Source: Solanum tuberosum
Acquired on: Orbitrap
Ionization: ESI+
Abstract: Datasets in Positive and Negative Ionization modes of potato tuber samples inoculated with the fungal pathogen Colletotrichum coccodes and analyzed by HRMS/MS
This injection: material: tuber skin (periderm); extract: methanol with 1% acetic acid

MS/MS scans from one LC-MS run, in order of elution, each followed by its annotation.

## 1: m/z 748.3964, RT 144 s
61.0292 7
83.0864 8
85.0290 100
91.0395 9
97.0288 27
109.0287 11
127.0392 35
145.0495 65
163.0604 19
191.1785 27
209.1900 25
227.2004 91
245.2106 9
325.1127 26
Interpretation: Likely formula C32H58O18 ([M+NH4]+, ion C32H62NO18+). (p = 0.93)

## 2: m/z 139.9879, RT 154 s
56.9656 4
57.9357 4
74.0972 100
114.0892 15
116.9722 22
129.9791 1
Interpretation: Not annotated.

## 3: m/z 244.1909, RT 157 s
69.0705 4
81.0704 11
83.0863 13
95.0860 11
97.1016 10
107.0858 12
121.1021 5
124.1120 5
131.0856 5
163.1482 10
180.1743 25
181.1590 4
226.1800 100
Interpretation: Likely formula C13H25NO3 ([M+H]+, ion C13H26NO3+). (p = 0.96).
Ranked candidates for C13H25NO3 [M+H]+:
  13-amino-13-oxotridecanoic acid, NC(=O)CCCCCCCCCCCC(=O)O (in silico): 21%
  other: 79%

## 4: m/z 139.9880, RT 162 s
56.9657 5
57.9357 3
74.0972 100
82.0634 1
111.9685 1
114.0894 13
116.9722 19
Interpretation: No confident match or formula.

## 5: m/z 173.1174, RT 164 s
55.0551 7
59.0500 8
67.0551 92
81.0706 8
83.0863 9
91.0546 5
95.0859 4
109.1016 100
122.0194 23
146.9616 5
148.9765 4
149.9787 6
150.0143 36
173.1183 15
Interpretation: Likely formula C9H16O3 ([M+H]+, ion C9H17O3+). (p = 0.95).
Ranked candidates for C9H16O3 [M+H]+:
  FA 9:1+1O, O=CCCCCCCCC(=O)O: 11%
  other: 89%

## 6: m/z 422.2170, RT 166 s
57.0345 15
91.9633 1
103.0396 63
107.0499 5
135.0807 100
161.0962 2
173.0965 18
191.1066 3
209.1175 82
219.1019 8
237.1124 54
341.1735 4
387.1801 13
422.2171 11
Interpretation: Likely formula C22H28O7 ([M+NH4]+, ion C22H32NO7+). (p = 0.99).
Ranked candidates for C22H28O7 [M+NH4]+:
  CC(C)(c1ccc(OCC(O)CO)cc1)c1ccc(OCC(O)COC=O)cc1 (in silico): 19%
  CC(C)(c1ccc(OCC(O)CO)cc1)c1ccc(OCC(CO)OC=O)cc1 (in silico): 3%
  other: 78%

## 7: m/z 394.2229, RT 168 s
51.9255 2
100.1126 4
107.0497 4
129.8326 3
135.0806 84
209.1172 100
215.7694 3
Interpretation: C21H28O6, seen as [M+NH4]+; assigned to Bisphenol A bis(2,3-dihydroxypropyl) ether, CC(C)(c1ccc(OCC(O)CO)cc1)c1ccc(OCC(O)CO)cc1. (p = 0.93).
Ranked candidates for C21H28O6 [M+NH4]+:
  Bisphenol A bis(2,3-dihydroxypropyl) ether, CC(C)(c1ccc(OCC(O)CO)cc1)c1ccc(OCC(O)CO)cc1: 93%
  other: 7%

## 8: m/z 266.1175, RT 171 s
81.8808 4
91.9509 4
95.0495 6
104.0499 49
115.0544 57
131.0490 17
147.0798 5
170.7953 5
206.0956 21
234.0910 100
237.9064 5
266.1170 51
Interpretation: The ion is C17H16NO2+. (p = 1.00)

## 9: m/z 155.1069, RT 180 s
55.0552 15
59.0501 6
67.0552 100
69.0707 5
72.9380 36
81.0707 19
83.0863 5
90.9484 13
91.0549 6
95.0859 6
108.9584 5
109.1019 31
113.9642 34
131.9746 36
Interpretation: Likely formula C9H14O2 ([M+H]+, ion C9H15O2+). (p = 0.90)

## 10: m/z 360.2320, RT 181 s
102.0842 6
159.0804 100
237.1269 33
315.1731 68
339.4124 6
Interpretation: No confident match or formula.

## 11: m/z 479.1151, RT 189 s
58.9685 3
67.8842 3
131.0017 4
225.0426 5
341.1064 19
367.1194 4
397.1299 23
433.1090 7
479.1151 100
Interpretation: No annotation.

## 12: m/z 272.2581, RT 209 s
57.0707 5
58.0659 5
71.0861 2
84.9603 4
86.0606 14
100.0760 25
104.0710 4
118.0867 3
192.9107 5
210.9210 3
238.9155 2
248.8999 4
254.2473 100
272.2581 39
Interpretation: Likely formula C16H33NO2 ([M+H]+, ion C16H34NO2+). (p = 0.79).
Ranked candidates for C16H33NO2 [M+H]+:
  CCCCCCCCCCCCN1CCOC(O)C1 (in silico): 11%
  other: 89%
